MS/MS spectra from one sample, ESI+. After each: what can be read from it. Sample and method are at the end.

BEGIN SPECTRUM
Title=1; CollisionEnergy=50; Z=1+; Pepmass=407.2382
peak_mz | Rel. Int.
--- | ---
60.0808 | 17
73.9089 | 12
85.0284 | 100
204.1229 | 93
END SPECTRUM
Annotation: Composition C18H35N2O8+; not identified further. (p = 1.00). Eluted at 5.1 min.
Annotated peaks: 60.0808 = C3H10N+; 85.0284 = C4H5O2+; 204.1229 = C9H18NO4+

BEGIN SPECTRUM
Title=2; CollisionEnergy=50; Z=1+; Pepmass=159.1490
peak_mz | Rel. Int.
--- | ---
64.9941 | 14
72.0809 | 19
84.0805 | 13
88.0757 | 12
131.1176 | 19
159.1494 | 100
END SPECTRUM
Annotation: Likely formula C8H18N2O ([M+H]+, ion C8H19N2O+). (p = 0.90). Eluted at 5.3 min.
Candidates for C8H18N2O [M+H]+, with the chance of each: 2-(4-ethylpiperazin-1-yl)ethanol, CCN1CCN(CCO)CC1, p=28%; none of these, p=72%
Annotated peaks: 72.0809 = C4H10N+ (loss of C4H9NO); 84.0805 = C5H10N+ (loss of C3H9NO); 88.0757 = C4H10NO+ (loss of C4H9N); 131.1176 = C6H15N2O+ (loss of C2H4); 159.1494 = C8H19N2O+ (precursor)

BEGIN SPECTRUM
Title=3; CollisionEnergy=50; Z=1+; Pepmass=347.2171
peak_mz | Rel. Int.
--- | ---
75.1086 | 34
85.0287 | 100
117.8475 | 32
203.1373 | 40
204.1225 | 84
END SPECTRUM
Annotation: Composition C16H31N2O6+; not identified further. (p = 0.93). Eluted at 5.5 min.
Annotated peaks: 85.0287 = C4H5O2+; 204.1225 = C9H18NO4+

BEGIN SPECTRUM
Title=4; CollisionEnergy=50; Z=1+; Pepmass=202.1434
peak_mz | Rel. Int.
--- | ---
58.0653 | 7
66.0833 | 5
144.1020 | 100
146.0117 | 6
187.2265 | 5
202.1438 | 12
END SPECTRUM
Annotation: Composition C10H20NO3+; not identified further. (p = 0.99). Eluted at 5.6 min.
Annotated peaks: 58.0653 = C3H8N+; 144.1020 = C7H14NO2+ (loss of C3H6O); 202.1438 = C10H20NO3+ (precursor)

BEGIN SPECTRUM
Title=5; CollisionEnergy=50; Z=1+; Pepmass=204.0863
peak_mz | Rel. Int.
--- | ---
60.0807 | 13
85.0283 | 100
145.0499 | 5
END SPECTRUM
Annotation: Composition C8H14NO5+; not identified further. (p = 0.92). Eluted at 5.6 min.
Annotated peaks: 60.0807 = C3H10N+; 85.0283 = C4H5O2+; 145.0499 = C6H9O4+ (loss of C2H5NO)

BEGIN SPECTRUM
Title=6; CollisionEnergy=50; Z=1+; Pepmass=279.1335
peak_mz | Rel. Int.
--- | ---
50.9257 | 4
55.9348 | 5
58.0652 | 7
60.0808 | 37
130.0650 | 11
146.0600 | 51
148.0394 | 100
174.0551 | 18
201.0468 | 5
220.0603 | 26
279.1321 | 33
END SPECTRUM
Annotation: Best ion formula, uncertain: C14H19N2O4+. (p = 0.83). Eluted at 5.7 min.
Annotated peaks: 58.0652 = C3H8N+; 60.0808 = C3H10N+; 130.0650 = C9H8N+; 146.0600 = C9H8NO+; 148.0394 = C8H6NO2+; 174.0551 = C10H8NO2+; 220.0603 = C11H10NO4+ (loss of C3H9N); 279.1321 = C14H19N2O4+ (precursor)

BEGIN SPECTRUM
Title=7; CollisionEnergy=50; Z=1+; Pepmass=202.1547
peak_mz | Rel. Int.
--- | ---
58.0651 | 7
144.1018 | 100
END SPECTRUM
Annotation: Composition C9H20N3O2+; not identified further. (p = 0.93). Eluted at 5.7 min.
Annotated peaks: 58.0651 = C3H8N+; 144.1018 = C7H14NO2+ (loss of C2H6N2)

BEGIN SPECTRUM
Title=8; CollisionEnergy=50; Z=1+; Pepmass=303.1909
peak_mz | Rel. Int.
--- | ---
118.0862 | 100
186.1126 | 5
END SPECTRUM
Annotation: Composition C14H27N2O5+; not identified further. (p = 0.99). Eluted at 5.9 min.
Annotated peaks: 118.0862 = C5H12NO2+; 186.1126 = C9H16NO3+

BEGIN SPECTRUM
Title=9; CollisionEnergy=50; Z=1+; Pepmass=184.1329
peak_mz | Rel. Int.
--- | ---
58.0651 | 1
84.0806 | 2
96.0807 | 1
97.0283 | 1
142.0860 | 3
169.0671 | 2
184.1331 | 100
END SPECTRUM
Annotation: Composition C10H18NO2+; not identified further. (p = 0.98). Eluted at 6.1 min.
Annotated peaks: 58.0651 = C3H8N+; 84.0806 = C5H10N+; 96.0807 = C6H10N+ (loss of C4H8O2); 97.0283 = C5H5O2+ (loss of C5H13N); 142.0860 = C7H12NO2+ (loss of C3H6); 184.1331 = C10H18NO2+ (precursor)

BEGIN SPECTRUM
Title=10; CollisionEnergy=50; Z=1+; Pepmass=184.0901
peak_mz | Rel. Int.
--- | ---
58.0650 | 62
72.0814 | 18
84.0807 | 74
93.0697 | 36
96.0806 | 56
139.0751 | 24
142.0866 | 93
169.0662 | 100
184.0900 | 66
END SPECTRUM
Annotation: Composition C8H14N3S+; not identified further. (p = 0.92). Eluted at 6.1 min.
Annotated peaks: 58.0650 = C3H8N+; 72.0814 = C4H10N+; 84.0807 = C5H10N+; 93.0697 = C7H9+ (loss of CH5N3S); 96.0806 = C6H10N+ (loss of C2H4N2S); 169.0662 = C7H11N3S+•; 184.0900 = C8H14N3S+ (precursor)

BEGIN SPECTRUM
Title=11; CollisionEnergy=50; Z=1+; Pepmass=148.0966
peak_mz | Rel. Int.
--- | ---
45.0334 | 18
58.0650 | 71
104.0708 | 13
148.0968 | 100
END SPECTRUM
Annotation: Composition C6H14NO3+; not identified further. (p = 1.00). Eluted at 6.8 min.
Annotated peaks: 45.0334 = C2H5O+; 58.0650 = C3H8N+ (loss of C3H6O3); 104.0708 = C4H10NO2+ (loss of C2H4O); 148.0968 = C6H14NO3+ (precursor)

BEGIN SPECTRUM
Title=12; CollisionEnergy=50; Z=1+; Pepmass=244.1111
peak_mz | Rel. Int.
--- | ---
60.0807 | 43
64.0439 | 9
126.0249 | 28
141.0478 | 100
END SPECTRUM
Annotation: Composition C10H18N3O2S+; not identified further. (p = 0.98). Eluted at 6.9 min.
Candidates for C10H17N3O2S [M+H]+, with the chance of each: S-methyl-ergothioneine, CSc1ncc(CC(C(=O)[O-])[N+](C)(C)C)[nH]1, p=46%; none of these, p=54%
Annotated peaks: 60.0807 = C3H10N+; 126.0249 = C5H6N2S+•; 141.0478 = C6H9N2S+

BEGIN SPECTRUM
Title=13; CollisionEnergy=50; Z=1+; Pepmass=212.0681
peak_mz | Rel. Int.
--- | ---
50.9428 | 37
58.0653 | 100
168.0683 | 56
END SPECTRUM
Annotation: Composition C8H15KNO3+; not identified further. Another ion of the same compound would help confirm this. (p = 0.96). Eluted at 7.1 min.
Annotated peaks: 58.0653 = C3H8N+

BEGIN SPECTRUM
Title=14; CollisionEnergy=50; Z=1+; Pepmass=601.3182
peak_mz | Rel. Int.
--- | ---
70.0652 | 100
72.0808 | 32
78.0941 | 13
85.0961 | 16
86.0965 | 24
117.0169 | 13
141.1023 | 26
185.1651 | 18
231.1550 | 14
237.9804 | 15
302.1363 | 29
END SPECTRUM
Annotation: Composition C26H45N6O10+; not identified further. (p = 1.00). Eluted at 7.1 min.
Annotated peaks: 70.0652 = C4H8N+; 72.0808 = C4H10N+; 86.0965 = C5H12N+; 141.1023 = C7H13N2O+; 185.1651 = C10H21N2O+

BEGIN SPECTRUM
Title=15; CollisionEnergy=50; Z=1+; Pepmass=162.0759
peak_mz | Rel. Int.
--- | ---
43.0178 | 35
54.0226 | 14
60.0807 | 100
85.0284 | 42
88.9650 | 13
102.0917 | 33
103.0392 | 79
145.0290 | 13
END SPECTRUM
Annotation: Composition C6H12NO4+; not identified further. (p = 1.00). Eluted at 8.3 min.
Candidates for C6H11NO4 [M+H]+, with the chance of each: 3-aminoadipic acid, NC(CCC(=O)O)CC(=O)O, p=5%; Aminoadipate, NC(CCCC(=O)O)C(=O)O, p=4%; 6-amino-4-hydroxy-6-oxohexanoic acid, NC(=O)CC(O)CCC(=O)O, p=4%; none of these, p=87%
Annotated peaks: 43.0178 = C2H3O+; 60.0807 = C3H10N+; 85.0284 = C4H5O2+ (loss of C2H7NO2); 103.0392 = C4H7O3+ (loss of C2H5NO)

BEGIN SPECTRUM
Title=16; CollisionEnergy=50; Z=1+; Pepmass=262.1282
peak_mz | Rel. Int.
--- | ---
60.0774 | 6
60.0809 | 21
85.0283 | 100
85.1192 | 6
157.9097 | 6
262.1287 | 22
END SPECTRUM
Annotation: Lipid: CAR 4:1;O2 (C11H19NO6, [M+H]+). Eluted at 8.3 min.
Annotated peaks: 60.0809 = C3H10N+; 85.0283 = C4H5O2+; 262.1287 = C11H20NO6+ (precursor)

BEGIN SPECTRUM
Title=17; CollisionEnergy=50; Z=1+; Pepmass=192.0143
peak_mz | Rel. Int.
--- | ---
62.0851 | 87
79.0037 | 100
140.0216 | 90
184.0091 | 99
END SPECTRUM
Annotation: Composition C4H8KN3NaO2+; not identified further. Another ion of the same compound would help confirm this. (p = 0.96). Eluted at 9.1 min.
Annotated peaks: 140.0216 = C3H7KN3O+ (loss of CHNaO)

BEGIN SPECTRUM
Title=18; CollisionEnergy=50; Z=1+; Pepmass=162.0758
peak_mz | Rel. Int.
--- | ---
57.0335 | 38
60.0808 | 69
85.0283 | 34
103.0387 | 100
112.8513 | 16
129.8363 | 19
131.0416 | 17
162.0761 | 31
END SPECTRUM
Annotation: Composition C6H12NO4+; not identified further. (p = 1.00). Eluted at 9.2 min.
Candidates for C6H11NO4 [M+H]+, with the chance of each: 3-aminoadipic acid, NC(CCC(=O)O)CC(=O)O, p=5%; Aminoadipate, NC(CCCC(=O)O)C(=O)O, p=4%; 6-amino-4-hydroxy-6-oxohexanoic acid, NC(=O)CC(O)CCC(=O)O, p=4%; none of these, p=87%
Annotated peaks: 57.0335 = C3H5O+; 60.0808 = C3H10N+; 85.0283 = C4H5O2+ (loss of C2H7NO2); 103.0387 = C4H7O3+ (loss of C2H5NO); 162.0761 = C6H12NO4+ (precursor)

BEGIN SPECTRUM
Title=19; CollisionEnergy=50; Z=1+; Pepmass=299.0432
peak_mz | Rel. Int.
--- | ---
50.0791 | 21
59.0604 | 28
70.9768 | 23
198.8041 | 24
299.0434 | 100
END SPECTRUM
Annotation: Composition C8H17KN2NaO4S+; not identified further. Another ion of the same compound would help confirm this. (p = 0.92). Eluted at 9.8 min.
Annotated peaks: 59.0604 = C2H7N2+; 299.0434 = C8H17KN2NaO4S+ (precursor)

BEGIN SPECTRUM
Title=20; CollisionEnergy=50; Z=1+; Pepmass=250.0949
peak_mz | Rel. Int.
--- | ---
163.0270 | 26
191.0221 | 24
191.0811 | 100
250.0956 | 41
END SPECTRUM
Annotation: Composition C10H17KN3O2+; not identified further. Another ion of the same compound would help confirm this. (p = 0.98). Eluted at 10.0 min.
Annotated peaks: 163.0270 = C6H8KN2O+ (loss of C4H9NO); 191.0221 = C7H8KN2O2+ (loss of C3H9N); 250.0956 = C10H17KN3O2+ (precursor)

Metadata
Organism: Homo sapiens (uninfected)
Instrument: Thermo Orbitrap Exploris 240
Sample metadata: health: uninfected; material: red blood cells; dose: 41 µM; time: 12 h; chromatography: HILIC; Atlantis Premier BEH Z-HILIC (100 x 2.1mm, 1.7um)
Study: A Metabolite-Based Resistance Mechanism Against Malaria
